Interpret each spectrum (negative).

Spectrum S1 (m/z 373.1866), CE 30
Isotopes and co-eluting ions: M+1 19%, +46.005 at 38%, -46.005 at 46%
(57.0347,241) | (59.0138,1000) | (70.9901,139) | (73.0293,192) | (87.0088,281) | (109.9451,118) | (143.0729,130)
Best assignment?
The ion is C18H29O8-. Confidence 0.98. Retention 699 s.
Peak assignments: 57.0347 = C3H5O- | 59.0138 = C2H3O2- | 73.0293 = C3H5O2- | 87.0088 = C3H3O3-

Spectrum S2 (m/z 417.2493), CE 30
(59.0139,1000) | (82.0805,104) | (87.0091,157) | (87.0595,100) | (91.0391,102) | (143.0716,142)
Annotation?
The ion is C21H37O8-. Confidence 0.99. Retention 700 s.
Peak assignments: 59.0139 = C2H3O2- | 87.0091 = C3H3O3- | 143.0716 = C7H11O3-

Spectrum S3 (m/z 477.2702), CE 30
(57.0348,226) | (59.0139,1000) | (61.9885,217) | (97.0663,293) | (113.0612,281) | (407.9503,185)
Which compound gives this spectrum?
The ion is C23H41O10-. This ion alone may not settle the call. Confidence 0.94. Retention 700 s.
Peak assignments: 57.0348 = C3H5O- | 59.0139 = C2H3O2- | 97.0663 = C6H9O- | 113.0612 = C6H9O2-

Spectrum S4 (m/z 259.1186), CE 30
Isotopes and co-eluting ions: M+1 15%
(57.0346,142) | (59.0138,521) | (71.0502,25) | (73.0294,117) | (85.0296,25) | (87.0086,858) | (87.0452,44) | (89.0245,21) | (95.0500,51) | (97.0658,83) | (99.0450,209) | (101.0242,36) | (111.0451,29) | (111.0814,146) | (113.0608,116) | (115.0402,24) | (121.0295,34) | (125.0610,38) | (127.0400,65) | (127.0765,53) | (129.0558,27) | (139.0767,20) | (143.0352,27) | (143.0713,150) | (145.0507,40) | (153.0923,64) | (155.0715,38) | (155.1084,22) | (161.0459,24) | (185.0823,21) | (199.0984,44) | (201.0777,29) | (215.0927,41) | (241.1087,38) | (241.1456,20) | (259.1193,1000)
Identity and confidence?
The ion is C12H19O6-. Confidence 1.00. Retention 700 s.
Peak assignments: 57.0346 = C3H5O- | 59.0138 = C2H3O2- | 73.0294 = C3H5O2- | 87.0086 = C3H3O3- | 87.0452 = C4H7O2- | 95.0500 = C6H7O- | 97.0658 = C6H9O- | 99.0450 = C5H7O2- | 101.0242 = C4H5O3- | 111.0814 = C7H11O- | 113.0608 = C6H9O2- | 121.0295 = C7H5O2- | 125.0610 = C7H9O2- | 127.0400 = C6H7O3- | 127.0765 = C7H11O2- | 143.0713 = C7H11O3- | 145.0507 = C6H9O4- | 153.0923 = C9H13O2- | 155.0715 = C8H11O3- | 199.0984 = C10H15O4- (C2H4O2 lost) | 215.0927 = C10H15O5- (C2H4O lost) | 241.1087 = C12H17O5- (H2O lost) | 259.1193 = C12H19O6- (precursor)

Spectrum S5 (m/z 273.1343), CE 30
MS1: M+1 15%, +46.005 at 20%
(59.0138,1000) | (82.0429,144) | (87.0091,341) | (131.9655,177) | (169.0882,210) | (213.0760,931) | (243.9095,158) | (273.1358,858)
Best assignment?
The ion is C13H21O6-. Confidence 1.00. Retention 699 s.
Peak assignments: 59.0138 = C2H3O2- | 87.0091 = C3H3O3- | 213.0760 = C10H13O5- (C3H8O lost) | 273.1358 = C13H21O6- (precursor)

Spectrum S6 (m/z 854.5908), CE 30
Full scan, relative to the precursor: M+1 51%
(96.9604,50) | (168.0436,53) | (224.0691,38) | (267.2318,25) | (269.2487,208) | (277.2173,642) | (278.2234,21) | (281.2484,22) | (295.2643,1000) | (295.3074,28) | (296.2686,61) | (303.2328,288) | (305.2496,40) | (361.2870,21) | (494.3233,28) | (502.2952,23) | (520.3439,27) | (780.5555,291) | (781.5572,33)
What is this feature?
Level 3: PC 18:3_19:1 | C45H82NO8P | [M+CH3COO]-. Retention 700 s.
Peak assignments: 168.0436 = C4H11NO4P- | 269.2487 = C17H33O2- | 277.2173 = C18H29O2- | 295.2643 = C19H35O2- | 303.2328 = C20H31O2- | 780.5555 = C44H79NO8P- (C3H6O2 lost)

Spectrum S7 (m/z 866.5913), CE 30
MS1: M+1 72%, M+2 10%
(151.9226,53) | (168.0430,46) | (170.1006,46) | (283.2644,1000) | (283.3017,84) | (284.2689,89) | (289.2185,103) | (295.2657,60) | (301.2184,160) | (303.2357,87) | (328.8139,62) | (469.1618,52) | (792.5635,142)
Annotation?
C48H85NO10P-; most likely C46H82NO8P as [M+CH3COO]-. No structure assigned. Class: Glycerophospholipids. Confidence 0.94. Retention 700 s.
Peak assignments: 168.0430 = C4H11NO4P- | 283.2644 = C18H35O2- | 301.2184 = C20H29O2-

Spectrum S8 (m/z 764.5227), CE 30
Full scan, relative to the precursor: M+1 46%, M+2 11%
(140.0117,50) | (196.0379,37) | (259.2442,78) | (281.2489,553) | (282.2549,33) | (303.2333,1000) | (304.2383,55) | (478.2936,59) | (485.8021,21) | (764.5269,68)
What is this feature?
PE 18:1_20:4, C43H76NO8P, [M-H]-; phosphatidylethanolamine by its class-specific fragments. Retention 699 s.
Peak assignments: 140.0117 = C2H7NO4P- | 259.2442 = C19H31- | 281.2489 = C18H33O2- | 303.2333 = C20H31O2- | 478.2936 = C23H45NO7P- | 764.5269 = C43H75NO8P- (precursor)

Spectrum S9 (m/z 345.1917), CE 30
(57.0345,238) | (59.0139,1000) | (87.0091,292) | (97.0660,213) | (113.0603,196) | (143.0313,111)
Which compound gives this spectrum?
The ion is C17H29O7-. Confidence 0.98. Retention 699 s.
Peak assignments: 57.0345 = C3H5O- | 59.0139 = C2H3O2- | 87.0091 = C3H3O3- | 97.0660 = C6H9O- | 113.0603 = C6H9O2-

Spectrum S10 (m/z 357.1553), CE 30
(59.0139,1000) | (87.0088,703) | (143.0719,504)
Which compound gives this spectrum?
The ion is C17H25O8-. Confidence 0.96. Retention 699 s.
Peak assignments: 59.0139 = C2H3O2- | 87.0088 = C3H3O3- | 143.0719 = C7H11O3-

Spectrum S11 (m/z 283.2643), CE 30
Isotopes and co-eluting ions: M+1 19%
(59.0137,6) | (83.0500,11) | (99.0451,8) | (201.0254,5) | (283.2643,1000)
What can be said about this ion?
The ion is C18H35O2-. May be an in-source fragment. Confidence 0.98. Retention 699 s.
Peak assignments: 59.0137 = C2H3O2- | 83.0500 = C5H7O- | 99.0451 = C5H7O2- | 283.2643 = C18H35O2- (precursor)

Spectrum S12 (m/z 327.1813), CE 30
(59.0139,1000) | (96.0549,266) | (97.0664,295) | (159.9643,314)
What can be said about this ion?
The ion is C17H27O6-. Confidence 0.90. Retention 698 s.
Peak assignments: 59.0139 = C2H3O2- | 97.0664 = C6H9O-

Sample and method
Source: Caenorhabditis elegans
Instrument: Thermo Orbitrap ID-X Tribrid
Preparation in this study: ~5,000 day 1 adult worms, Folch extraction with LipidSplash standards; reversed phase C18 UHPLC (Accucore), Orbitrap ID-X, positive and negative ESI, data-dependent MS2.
Sample: method: negative mode lipidomics, C18; time: day 1 adult; genotype: osm-8(dr170) mutant; medium: NGM plates with OP50, 51 mM NaCl; material: whole worms (day 1 adults)
Data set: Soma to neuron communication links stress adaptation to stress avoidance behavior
